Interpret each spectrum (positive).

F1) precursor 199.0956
93.0693 51 C7H9+
95.0483 45 C6H7O+
107.0848 39 C8H11+ loss of C2H4O4
111.0435 40 C6H7O2+ loss of C4H8O2
111.0797 68 C7H11O+ loss of C3H4O3
121.0640 75 C8H9O+ loss of C2H6O3
125.0587 39 C7H9O2+ loss of C3H6O2
125.0954 102 C8H13O+ loss of C2H2O3
135.0797 341 C9H11O+ loss of CH2O2 + H2O
139.0747 172 C8H11O2+ loss of C2H4O2
153.0903 572 C9H13O2+ loss of CH2O2
154.1218 49
163.0747 155 C10H11O2+ loss of 2 H2O
167.0692 57 C9H11O3+ loss of CH4O
171.1127 76
181.0850 861 C10H13O3+ loss of H2O
193.0633 36
199.0967 999 C10H15O4+ precursor
-> Ion C10H15O4+, likely [M+H]+ of C10H14O4; structure open. tR 194 s.

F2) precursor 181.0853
79.0538 8 C6H7+
93.0693 42 C7H9+ loss of C3H4O3
95.0485 13 C6H7O+ loss of C4H6O2
99.0434 16 C5H7O2+ loss of C5H6O
107.0485 11 C7H7O+ loss of C3H6O2
107.0848 27 C8H11+ loss of C2H2O3
111.0797 16 C7H11O+ loss of C3H2O2
117.0694 15 C9H9+ loss of CH2O2 + H2O
119.0851 8 C9H11+ loss of CH2O3
121.0279 14 C7H5O2+ loss of C3H8O
121.0642 96 C8H9O+ loss of C2H4O2
121.1006 15
123.0432 9 C7H7O2+ loss of C3H6O
125.0592 8 C7H9O2+ loss of C3H4O
135.0798 188 C9H11O+ loss of CH2O2
137.0593 10 C8H9O2+ loss of C2H4O
137.0956 8 C9H13O+ loss of CO2
139.0377 8 C7H7O3+ loss of C3H6
139.0748 57 C8H11O2+ loss of C2H2O
149.0591 30 C9H9O2+ loss of CH4O
151.0722 12
153.0540 18 C8H9O3+ loss of C2H4
153.0903 153 C9H13O2+ loss of CO
163.0747 111 C10H11O2+ loss of H2O
163.1108 14
181.0856 999 C10H13O3+ precursor
-> Ion formula C10H13O3+; adduct and structure open. tR 196 s.

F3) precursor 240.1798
59.0495 128 C3H7O+
70.0649 53
72.0807 74
89.0592 49 C4H9O2+
103.0748 999 C5H11O2+
115.0746 70 C6H11O2+
138.1271 239
147.1008 310 C7H15O3+ loss of C3H11NO2
158.1162 41 C8H16NO2+ loss of C2H10O3
166.0851 57
180.0626 123
180.1004 87
180.1369 54
194.1162 75
204.1364 93
208.0580 98
208.0959 125
212.0694 43
222.0725 91
222.1092 149
222.1476 47
222.1846 95
223.1531 168 C10H23O5+ loss of NH3
-> Ion formula C10H26NO5+; adduct and structure open. Class: Organooxygen compounds. tR 208 s.

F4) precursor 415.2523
87.0435 50 C4H7O2+
89.0592 999 C4H9O2+
107.0698 84 C4H11O3+
133.0854 808 C6H13O3+
177.1116 125 C8H17O4+
-> [M+H]+ of C18H38O10. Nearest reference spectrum Nonaethylene glycol, OCCOCCOCCOCCOCCOCCOCCOCCOCCO; the fit is partial, so an isomer is as likely. tR 209 s.

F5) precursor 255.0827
195.0620 999 C8H12NaO4+ loss of C2H4O2
209.1164 42
219.1003 48
237.1102 64
237.1594 57
255.0842 558 C10H16NaO6+ precursor
-> Ion C10H16NaO6+, likely [M+Na]+ of C10H16O6; structure open. tR 212 s.
Candidates for C10H16O6 [M+Na]+, with the chance of each: 4-acetyloxyoctanedioic acid, CC(=O)OC(CCCC(=O)O)CCC(=O)O: 0.09; 3-(2-acetyloxypropan-2-yl)pentanedioic acid, CC(=O)OC(C)(C)C(CC(=O)O)CC(=O)O: 0.04; other: 0.87

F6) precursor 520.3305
87.0435 82 C4H7O2+
89.0592 857 C4H9O2+ (*CCOCCO)
107.0697 69
131.0697 42 C6H11O3+
133.0854 999 C6H13O3+ (*CCOCCOCCO)
177.1114 236 C8H17O4+ (*CCOCCOCCOCCO)
-> undecaethylene glycol, C22H46O12, [M+NH4]+, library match (level 2). SMILES OCCOCCOCCOCCOCCOCCOCCOCCOCCOCCOCCO. tR 228 s.

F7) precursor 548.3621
87.0436 85 C4H7O2+
89.0592 826 C4H9O2+
107.0696 85 C4H11O3+
131.0699 49 C6H11O3+
133.0854 999 C6H13O3+
177.1114 222 C8H17O4+
-> Ion C24H54NO12+, likely [M+NH4]+ of C24H50O12; structure open. tR 229 s.
Candidates for C24H50O12 [M+NH4]+, with the chance of each: CCOCCOCCOCCOCCOCCOCCOCCOCCOCCOCCOCCO (in silico): 0.13; other: 0.87

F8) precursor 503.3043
87.0436 87 C4H7O2+
89.0592 999 C4H9O2+ (*CCOCCO)
107.0697 75 C4H11O3+ (*OCCOCCO)
133.0854 794 C6H13O3+ (*CCOCCOCCO)
177.1115 125 C8H17O4+ (*CCOCCOCCOCCO)
-> undecaethylene glycol, C22H46O12, [M+H]+, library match (level 2). SMILES OCCOCCOCCOCCOCCOCCOCCOCCOCCOCCOCCO. tR 231 s.

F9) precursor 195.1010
93.0692 15 C7H9+
95.0487 13 C6H7O+
99.0434 12 C5H7O2+ loss of C6H8O
107.0849 39 C8H11+ loss of C3H4O3
111.0433 14 C6H7O2+ loss of C5H8O
121.0642 32 C8H9O+ loss of C3H6O2
121.1005 31 C9H13+ loss of C2H2O3
125.0592 13 C7H9O2+ loss of C4H6O
131.0849 62 C10H11+ loss of CH2O2 + H2O
133.1007 13 C10H13+ loss of CH2O3
135.0441 19 C8H7O2+ loss of C3H8O
135.0798 125 C9H11O+ loss of C2H4O2
135.1163 19
137.0592 22 C8H9O2+ loss of C3H6O
149.0594 24 C9H9O2+ loss of C2H6O
149.0955 172 C10H13O+ loss of CH2O2
153.0540 24 C8H9O3+ loss of C3H6
153.0904 40 C9H13O2+ loss of C2H2O
159.0796 14 C11H11O+ loss of 2 H2O
163.0379 13
163.0747 31 C10H11O2+ loss of CH4O
165.0876 107
167.0698 30 C9H11O3+ loss of C2H4
167.1060 100 C10H15O2+ loss of CO
177.0545 28
177.0903 130 C11H13O2+ loss of H2O
177.1264 15
195.1010 999 C11H15O3+ precursor
-> Ion C11H15O3+, likely [M+H]+ of C11H14O3; structure open. tR 236 s.

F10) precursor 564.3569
87.0435 96 C4H7O2+
89.0592 908 C4H9O2+
107.0697 78
131.0697 52 C6H11O3+
133.0854 999 C6H13O3+
177.1115 227 C8H17O4+
182.1892 42
-> Level 3: C24H50O13 | [M+NH4]+ | dodecaethylene glycol or isomer | OCCOCCOCCOCCOCCOCCOCCOCCOCCOCCOCCOCCO. tR 239 s.

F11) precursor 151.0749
79.0539 10 C6H7+ loss of C3H4O2
81.0694 16 C6H9+ loss of C3H2O2
91.0539 7 C7H7+ loss of C2H4O2
93.0695 15 C7H9+ loss of C2H2O2
95.0487 30 C6H7O+ loss of C3H4O
95.0851 27 C7H11+ loss of C2O2
105.0695 40 C8H9+ loss of CH2O2
107.0851 40 C8H11+ loss of CO2
109.0644 67 C7H9O+ loss of C2H2O
109.1007 30
120.0886 7
123.0436 10 C7H7O2+ loss of C2H4
123.0800 148 C8H11O+ loss of CO
123.1162 6
127.0539 7
133.0644 58 C9H9O+ loss of H2O
133.1006 12
141.0907 8
145.0644 11
151.0749 999 C9H11O2+ precursor
-> Ion formula C9H11O2+; adduct and structure open. tR 249 s.

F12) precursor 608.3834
87.0435 138 C4H7O2+
89.0591 959 C4H9O2+
107.0697 79
131.0697 56
133.0853 999 C6H13O3+
177.1114 214 C8H17O4+
-> [M+NH4]+ of C26H54O14. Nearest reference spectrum HO-PEG13-OH, OCCOCCOCCOCCOCCOCCOCCOCCOCCOCCOCCOCCOCCO; the fit is partial, so an isomer is as likely. tR 250 s.

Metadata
Source given for the study: environmental samples
Instrument: LTQ Orbitrap Elite
Study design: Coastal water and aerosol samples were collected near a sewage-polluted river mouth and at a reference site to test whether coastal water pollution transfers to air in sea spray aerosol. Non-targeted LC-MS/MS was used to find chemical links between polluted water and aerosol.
This injection: material: sea spray aerosol on filter
Title: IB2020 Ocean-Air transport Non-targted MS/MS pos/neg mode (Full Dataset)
